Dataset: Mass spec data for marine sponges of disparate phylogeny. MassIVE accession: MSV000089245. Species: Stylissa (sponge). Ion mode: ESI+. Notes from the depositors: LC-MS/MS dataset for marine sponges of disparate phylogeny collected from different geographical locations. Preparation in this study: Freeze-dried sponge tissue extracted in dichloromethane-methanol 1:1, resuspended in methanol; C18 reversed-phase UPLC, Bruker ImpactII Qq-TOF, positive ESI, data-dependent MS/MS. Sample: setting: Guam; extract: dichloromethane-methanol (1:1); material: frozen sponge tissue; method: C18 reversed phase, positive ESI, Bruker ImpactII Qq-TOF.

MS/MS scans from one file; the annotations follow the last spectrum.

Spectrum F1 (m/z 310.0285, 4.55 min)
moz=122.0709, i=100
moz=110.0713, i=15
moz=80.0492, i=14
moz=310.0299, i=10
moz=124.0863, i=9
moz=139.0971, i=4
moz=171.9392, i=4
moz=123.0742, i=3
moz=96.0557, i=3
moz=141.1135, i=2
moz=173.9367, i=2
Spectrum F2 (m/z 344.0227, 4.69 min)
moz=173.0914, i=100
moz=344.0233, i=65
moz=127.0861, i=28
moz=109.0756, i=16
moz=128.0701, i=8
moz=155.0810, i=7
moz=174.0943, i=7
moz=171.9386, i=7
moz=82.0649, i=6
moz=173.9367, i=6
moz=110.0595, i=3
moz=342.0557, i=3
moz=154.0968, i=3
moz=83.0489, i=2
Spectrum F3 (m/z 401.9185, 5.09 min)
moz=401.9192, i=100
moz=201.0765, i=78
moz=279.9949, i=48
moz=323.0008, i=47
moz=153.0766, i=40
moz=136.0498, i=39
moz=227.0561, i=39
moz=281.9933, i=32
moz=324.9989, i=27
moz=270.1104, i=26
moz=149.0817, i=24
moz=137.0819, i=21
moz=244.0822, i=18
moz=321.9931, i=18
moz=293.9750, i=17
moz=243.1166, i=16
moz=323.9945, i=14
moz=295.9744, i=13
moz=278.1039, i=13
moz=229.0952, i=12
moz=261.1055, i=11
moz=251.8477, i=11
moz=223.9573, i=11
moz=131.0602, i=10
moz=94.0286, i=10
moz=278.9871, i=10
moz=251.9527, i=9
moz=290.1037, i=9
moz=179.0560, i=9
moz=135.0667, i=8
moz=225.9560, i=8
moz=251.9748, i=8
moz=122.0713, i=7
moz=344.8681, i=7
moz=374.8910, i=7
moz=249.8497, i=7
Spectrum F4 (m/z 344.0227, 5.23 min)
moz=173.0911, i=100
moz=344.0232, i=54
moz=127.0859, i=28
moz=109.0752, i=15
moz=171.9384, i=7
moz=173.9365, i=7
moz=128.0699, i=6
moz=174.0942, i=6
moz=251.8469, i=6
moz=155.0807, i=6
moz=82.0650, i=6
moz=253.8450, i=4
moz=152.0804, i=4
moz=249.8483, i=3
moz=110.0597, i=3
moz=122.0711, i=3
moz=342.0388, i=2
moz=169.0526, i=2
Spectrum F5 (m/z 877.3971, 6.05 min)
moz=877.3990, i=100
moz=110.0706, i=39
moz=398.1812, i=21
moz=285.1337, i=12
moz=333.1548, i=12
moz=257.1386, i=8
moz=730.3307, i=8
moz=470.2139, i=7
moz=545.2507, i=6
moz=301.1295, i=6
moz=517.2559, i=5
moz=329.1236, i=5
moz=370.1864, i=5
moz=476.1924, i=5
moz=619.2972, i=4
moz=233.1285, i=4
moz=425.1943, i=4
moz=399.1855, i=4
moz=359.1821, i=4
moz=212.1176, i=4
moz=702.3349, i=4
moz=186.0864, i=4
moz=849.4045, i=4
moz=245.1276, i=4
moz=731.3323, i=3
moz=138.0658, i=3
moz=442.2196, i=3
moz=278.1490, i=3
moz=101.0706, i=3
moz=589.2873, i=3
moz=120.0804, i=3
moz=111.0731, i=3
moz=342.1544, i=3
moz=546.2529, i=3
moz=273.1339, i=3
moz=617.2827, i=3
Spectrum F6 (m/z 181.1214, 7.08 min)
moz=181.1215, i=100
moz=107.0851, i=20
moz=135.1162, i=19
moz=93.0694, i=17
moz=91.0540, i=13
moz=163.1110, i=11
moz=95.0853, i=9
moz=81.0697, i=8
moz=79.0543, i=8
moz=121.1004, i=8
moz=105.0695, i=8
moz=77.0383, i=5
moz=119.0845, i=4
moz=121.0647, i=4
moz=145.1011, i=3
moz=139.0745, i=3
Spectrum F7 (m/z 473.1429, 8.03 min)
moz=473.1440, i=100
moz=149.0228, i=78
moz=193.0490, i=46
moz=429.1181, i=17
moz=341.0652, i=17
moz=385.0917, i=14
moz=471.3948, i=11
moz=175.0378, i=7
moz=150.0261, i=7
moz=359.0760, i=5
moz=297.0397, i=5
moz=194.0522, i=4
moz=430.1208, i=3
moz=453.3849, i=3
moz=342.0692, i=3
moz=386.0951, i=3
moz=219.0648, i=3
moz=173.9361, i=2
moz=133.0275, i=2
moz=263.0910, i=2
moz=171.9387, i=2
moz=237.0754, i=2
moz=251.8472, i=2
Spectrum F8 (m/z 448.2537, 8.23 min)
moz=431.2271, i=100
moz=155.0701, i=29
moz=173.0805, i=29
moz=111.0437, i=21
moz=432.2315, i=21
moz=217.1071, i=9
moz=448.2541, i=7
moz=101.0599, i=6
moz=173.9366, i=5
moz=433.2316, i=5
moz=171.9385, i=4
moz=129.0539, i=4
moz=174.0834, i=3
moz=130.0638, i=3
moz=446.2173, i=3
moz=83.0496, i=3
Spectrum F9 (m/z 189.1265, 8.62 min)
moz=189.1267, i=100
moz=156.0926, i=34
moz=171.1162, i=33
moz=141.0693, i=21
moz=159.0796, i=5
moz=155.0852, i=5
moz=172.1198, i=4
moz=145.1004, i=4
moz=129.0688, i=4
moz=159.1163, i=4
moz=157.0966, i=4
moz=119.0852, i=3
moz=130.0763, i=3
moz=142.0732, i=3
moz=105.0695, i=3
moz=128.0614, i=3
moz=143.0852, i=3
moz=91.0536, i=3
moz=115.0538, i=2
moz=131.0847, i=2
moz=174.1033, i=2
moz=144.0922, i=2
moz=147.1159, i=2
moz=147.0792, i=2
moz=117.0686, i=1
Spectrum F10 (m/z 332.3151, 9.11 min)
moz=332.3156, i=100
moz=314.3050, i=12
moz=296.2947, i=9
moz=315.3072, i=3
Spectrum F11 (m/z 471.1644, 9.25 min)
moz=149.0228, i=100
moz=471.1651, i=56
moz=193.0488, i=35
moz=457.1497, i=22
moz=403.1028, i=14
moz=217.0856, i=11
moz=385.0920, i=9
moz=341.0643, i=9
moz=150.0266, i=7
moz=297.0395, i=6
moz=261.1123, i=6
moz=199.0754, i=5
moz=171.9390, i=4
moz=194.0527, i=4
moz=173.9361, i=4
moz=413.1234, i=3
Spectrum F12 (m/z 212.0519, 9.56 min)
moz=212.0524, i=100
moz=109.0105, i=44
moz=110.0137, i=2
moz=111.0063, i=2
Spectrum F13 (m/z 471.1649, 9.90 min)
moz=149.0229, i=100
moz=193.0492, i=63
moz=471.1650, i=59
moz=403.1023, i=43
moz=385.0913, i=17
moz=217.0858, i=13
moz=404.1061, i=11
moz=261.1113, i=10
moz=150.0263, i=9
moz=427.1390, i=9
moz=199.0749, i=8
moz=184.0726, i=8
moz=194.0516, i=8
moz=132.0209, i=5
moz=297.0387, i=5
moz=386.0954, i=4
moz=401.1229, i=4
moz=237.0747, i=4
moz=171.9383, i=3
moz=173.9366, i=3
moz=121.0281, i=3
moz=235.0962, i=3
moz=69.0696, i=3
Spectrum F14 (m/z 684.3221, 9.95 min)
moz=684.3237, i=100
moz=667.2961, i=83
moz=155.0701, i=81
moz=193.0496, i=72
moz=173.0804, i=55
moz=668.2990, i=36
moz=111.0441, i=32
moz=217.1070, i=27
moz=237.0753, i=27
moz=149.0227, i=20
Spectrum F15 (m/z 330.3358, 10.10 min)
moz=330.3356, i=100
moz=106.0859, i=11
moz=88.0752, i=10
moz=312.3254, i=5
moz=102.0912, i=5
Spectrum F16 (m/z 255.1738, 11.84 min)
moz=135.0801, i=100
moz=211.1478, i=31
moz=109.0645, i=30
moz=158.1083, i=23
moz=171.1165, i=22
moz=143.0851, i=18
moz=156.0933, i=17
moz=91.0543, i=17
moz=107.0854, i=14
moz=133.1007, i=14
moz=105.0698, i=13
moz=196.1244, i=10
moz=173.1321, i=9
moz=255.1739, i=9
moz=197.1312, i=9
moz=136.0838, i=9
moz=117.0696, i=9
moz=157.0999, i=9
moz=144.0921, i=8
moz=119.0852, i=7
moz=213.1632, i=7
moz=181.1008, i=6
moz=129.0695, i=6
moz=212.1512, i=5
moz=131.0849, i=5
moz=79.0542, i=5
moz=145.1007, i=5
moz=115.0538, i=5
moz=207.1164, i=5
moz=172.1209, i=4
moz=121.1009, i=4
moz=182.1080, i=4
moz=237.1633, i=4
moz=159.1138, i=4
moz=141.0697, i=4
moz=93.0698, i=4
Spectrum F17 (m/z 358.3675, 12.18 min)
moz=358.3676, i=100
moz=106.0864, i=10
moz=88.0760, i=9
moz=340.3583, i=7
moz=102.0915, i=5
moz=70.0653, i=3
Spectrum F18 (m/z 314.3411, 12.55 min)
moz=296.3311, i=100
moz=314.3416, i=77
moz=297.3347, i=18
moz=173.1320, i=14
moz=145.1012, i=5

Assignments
F1 (310.0285): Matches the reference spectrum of N-[3-(2-amino-1H-imidazol-5-yl)prop-2-enyl]-4-bromo-1H-pyrrole-2-carboxamide. Formula C11H12BrN5O, ion [M+H]+, structure Nc1nc(C=CCNC(=O)c2cc(Br)c[nH]2)c[nH]1. Compound class: Organic acids and derivatives > Carboxylic acids and derivatives.
Peaks:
  80.0492 = C5H6N+
  96.0557 = C4H6N3+
  110.0713 = C5H8N3+ (piece *C=Cc1c[nH]c(N)n1)
  122.0709 = C6H8N3+ (piece *CC=Cc1c[nH]c(N)n1)
  139.0971 = C6H11N4+ (piece *NCC=Cc1c[nH]c(N)n1)
  171.9392 = C5H3BrNO+ (piece *C(=O)c1cc(Br)c[nH]1)
  310.0299 = precursor
F2 (344.0227): C12H15BrN3O4+; most likely C12H14BrN3O4 as [M+H]+. No structure assigned.
Candidates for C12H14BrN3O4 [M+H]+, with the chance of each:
  manzacidin A, CC1(COC(=O)c2cc(Br)c[nH]2)CC(C(=O)O)N=CN1 (0.62)
  CC1(COC(=O)c2ccc(Br)[nH]2)CC(C(=O)O)N=CN1 (0.04)
  not listed (0.34)
Peaks:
  82.0649 = C5H8N+
  109.0756 = C6H9N2+
  127.0861 = C6H11N2O+
  128.0701 = C6H10NO2+
  155.0810 = C7H11N2O2+
  171.9386 = C5H3BrNO+
  173.0914 = C7H13N2O3+
  344.0233 = precursor
F3 (401.9185): C11H10Br2N5O2+; most likely C11H9Br2N5O2 as [M+H]+. No structure assigned.
Candidates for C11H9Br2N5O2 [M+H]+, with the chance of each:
  3-bromohymenialdisine, N=C1N=C(C2CCNC(=O)c3[nH]c(Br)c(Br)c32)C(=O)N1 (0.40)
  not listed (0.60)
Peaks:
  94.0286 = C5H4NO+
  122.0713 = C6H8N3+
  131.0602 = C8H7N2+
  135.0667 = C6H7N4+
  136.0498 = C6H6N3O+
  137.0819 = C6H9N4+
  149.0817 = C7H9N4+
  153.0766 = C6H9N4O+
  179.0560 = C7H7N4O2+
  201.0765 = C10H9N4O+
  223.9573 = C8H5BrN2O+•
  249.8497 = C5H2Br2NO+
  251.9527 = C9H5BrN2O2+•
  278.9871 = C10H8BrN4O+
  279.9949 = C10H9BrN4O+•
  293.9750 = C10H7BrN4O2+•
  321.9931 = C11H9BrN5O2+
  323.0008 = C11H10BrN5O2+•
  401.9192 = precursor
F4 (344.0227): C12H15BrN3O4+; most likely C12H14BrN3O4 as [M+H]+. No structure assigned.
Candidates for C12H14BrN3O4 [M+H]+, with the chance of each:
  manzacidin A, CC1(COC(=O)c2cc(Br)c[nH]2)CC(C(=O)O)N=CN1 (0.62)
  CC1(COC(=O)c2ccc(Br)[nH]2)CC(C(=O)O)N=CN1 (0.04)
  not listed (0.34)
Peaks:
  82.0650 = C5H8N+
  109.0752 = C6H9N2+
  127.0859 = C6H11N2O+
  128.0699 = C6H10NO2+
  155.0807 = C7H11N2O2+
  171.9384 = C5H3BrNO+
  173.0911 = C7H13N2O3+
  344.0232 = precursor
F5 (877.3971): C45H53N10O9+; most likely C45H52N10O9 as [M+H]+. No structure assigned. Class: Carboxylic acids and derivatives.
Candidates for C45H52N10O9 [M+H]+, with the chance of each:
  NC(=O)CCC1NC(=O)CNC(=O)C(Cc2ccccc2)NC(=O)C(Cc2cnc[nH]2)NC(=O)C(Cc2ccc(O)cc2)NC(=O)C2CCCN2C(=O)C(Cc2ccccc2)NC1=O (in silico) (0.13)
  not listed (0.87)
Peaks:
  101.0706 = C4H9N2O+
  110.0706 = C5H8N3+
  120.0804 = C8H10N+
  138.0658 = C6H8N3O+
  186.0864 = C7H12N3O3+
  212.1176 = C13H14N3+
  233.1285 = C13H17N2O2+
  245.1276 = C14H17N2O2+
  278.1490 = C14H20N3O3+
  301.1295 = C15H17N4O3+
  849.4045 = C44H53N10O8+
  877.3990 = precursor
F6 (181.1214): C11H17O2+; most likely C11H16O2 as [M+H]+. No structure assigned.
Candidates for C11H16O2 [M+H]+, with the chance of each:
  Dihydroactinidiolide, CC1(C)CCCC2(C)OC(=O)C=C12 (0.14)
  not listed (0.86)
Peaks:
  77.0383 = C6H5+
  79.0543 = C6H7+
  81.0697 = C6H9+
  91.0540 = C7H7+
  93.0694 = C7H9+
  95.0853 = C7H11+
  105.0695 = C8H9+
  107.0851 = C8H11+
  119.0845 = C9H11+
  121.0647 = C8H9O+
  121.1004 = C9H13+
  135.1162 = C10H15+
  139.0745 = C8H11O2+
  145.1011 = C11H13+
  163.1110 = C11H15O+
  181.1215 = precursor
F7 (473.1429): C24H25O10+; most likely C24H24O10 as [M+H]+. No structure assigned. Class: Carboxylic acids and derivatives.
Candidates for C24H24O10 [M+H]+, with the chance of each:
  O=C1OCCOCCOC(=O)c2ccc(cc2)C(=O)OCCOCCOC(=O)c2ccc1cc2 (0.49)
  O=C1OCCOCCOC(=O)c2cccc(c2)C(=O)OCCOCCOC(=O)c2cccc1c2 (0.10)
  O=C1OCCOCCOC(=O)c2ccccc2C(=O)OCCOCCOC(=O)c2ccccc21 (0.05)
  not listed (0.36)
Peaks:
  149.0228 = C8H5O3+
  175.0378 = C10H7O3+
  193.0490 = C10H9O4+
  297.0397 = C16H9O6+
  341.0652 = C18H13O7+
  359.0760 = C18H15O8+
  385.0917 = C20H17O8+
  429.1181 = C22H21O9+
  473.1440 = precursor
F8 (448.2537): C21H38NO9+; most likely C21H34O9 as [M+NH4]+. No structure assigned.
Peaks:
  101.0599 = C5H9O2+
  111.0437 = C6H7O2+
  129.0539 = C6H9O3+
  155.0701 = C8H11O3+
  173.0805 = C8H13O4+
  217.1071 = C10H17O5+
  431.2271 = C21H35O9+
  448.2541 = precursor
F9 (189.1265): Ion formula C13H17O+; adduct and structure open.
Peaks:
  91.0536 = C7H7+
  105.0695 = C8H9+
  115.0538 = C9H7+
  119.0852 = C9H11+
  129.0688 = C10H9+
  131.0847 = C10H11+
  141.0693 = C11H9+
  143.0852 = C11H11+
  145.1004 = C11H13+
  147.0792 = C10H11O+
  147.1159 = C11H15+
  155.0852 = C12H11+
  156.0926 = C12H12+•
  159.0796 = C11H11O+
  159.1163 = C12H15+
  171.1162 = C13H15+
  189.1267 = precursor
F10 (332.3151): Ion formula C19H42NO3+; adduct and structure open.
Peaks:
  296.2947 = C19H38NO+
  314.3050 = C19H40NO2+
  332.3156 = precursor
F11 (471.1644): Formula only (level 4): ion C25H27O9+; adduct uncertain.
Peaks:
  149.0228 = C8H5O3+
  193.0488 = C10H9O4+
  199.0754 = C13H11O2+
  217.0856 = C13H13O3+
  261.1123 = C15H17O4+
  297.0395 = C16H9O6+
  341.0643 = C18H13O7+
  385.0920 = C20H17O8+
  403.1028 = C20H19O9+
  457.1497 = C24H25O9+
  471.1651 = precursor
F12 (212.0519): Ion formula C13H10NS+; adduct and structure open. Class: Benzothiazoles.
Peaks:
  109.0105 = C6H5S+
  212.0524 = precursor
F13 (471.1649): Ion formula probably C25H27O9+.
Peaks:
  149.0229 = C8H5O3+
  193.0492 = C10H9O4+
  199.0749 = C13H11O2+
  217.0858 = C13H13O3+
  261.1113 = C15H17O4+
  297.0387 = C16H9O6+
  385.0913 = C20H17O8+
  401.1229 = C21H21O8+
  403.1023 = C20H19O9+
  427.1390 = C23H23O8+
  471.1650 = precursor
F14 (684.3221): Ion C33H50NO14+; neutral C33H46O14, RDBE 11; structure open.
Peaks:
  111.0441 = C6H7O2+
  149.0227 = C8H5O3+
  155.0701 = C8H11O3+
  173.0804 = C8H13O4+
  193.0496 = C10H9O4+
  217.1070 = C10H17O5+
  237.0753 = C12H13O5+
  667.2961 = C33H47O14+
  684.3237 = precursor
F15 (330.3358): Ion formula C20H44NO2+; adduct and structure open. Class: Fatty Acyls.
Peaks:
  312.3254 = C20H42NO+
  330.3356 = precursor
F16 (255.1738): Ion formula C18H23O+; adduct and structure open.
Peaks:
  79.0542 = C6H7+
  91.0543 = C7H7+
  105.0698 = C8H9+
  107.0854 = C8H11+
  109.0645 = C7H9O+
  115.0538 = C9H7+
  117.0696 = C9H9+
  119.0852 = C9H11+
  121.1009 = C9H13+
  129.0695 = C10H9+
  131.0849 = C10H11+
  133.1007 = C10H13+
  135.0801 = C9H11O+
  143.0851 = C11H11+
  145.1007 = C11H13+
  156.0933 = C12H12+•
  157.0999 = C12H13+
  158.1083 = C12H14+•
  171.1165 = C13H15+
  173.1321 = C13H17+
  181.1008 = C14H13+
  197.1312 = C15H17+
  207.1164 = C16H15+
  211.1478 = C16H19+
  213.1632 = C16H21+
  237.1633 = C18H21+
  255.1739 = precursor
F17 (358.3675): Ion formula C22H48NO2+; adduct and structure open.
F18 (314.3411): C20H44NO+; most likely C20H43NO as [M+H]+. No structure assigned.
Peaks:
  296.3311 = C20H42N+
  314.3416 = precursor
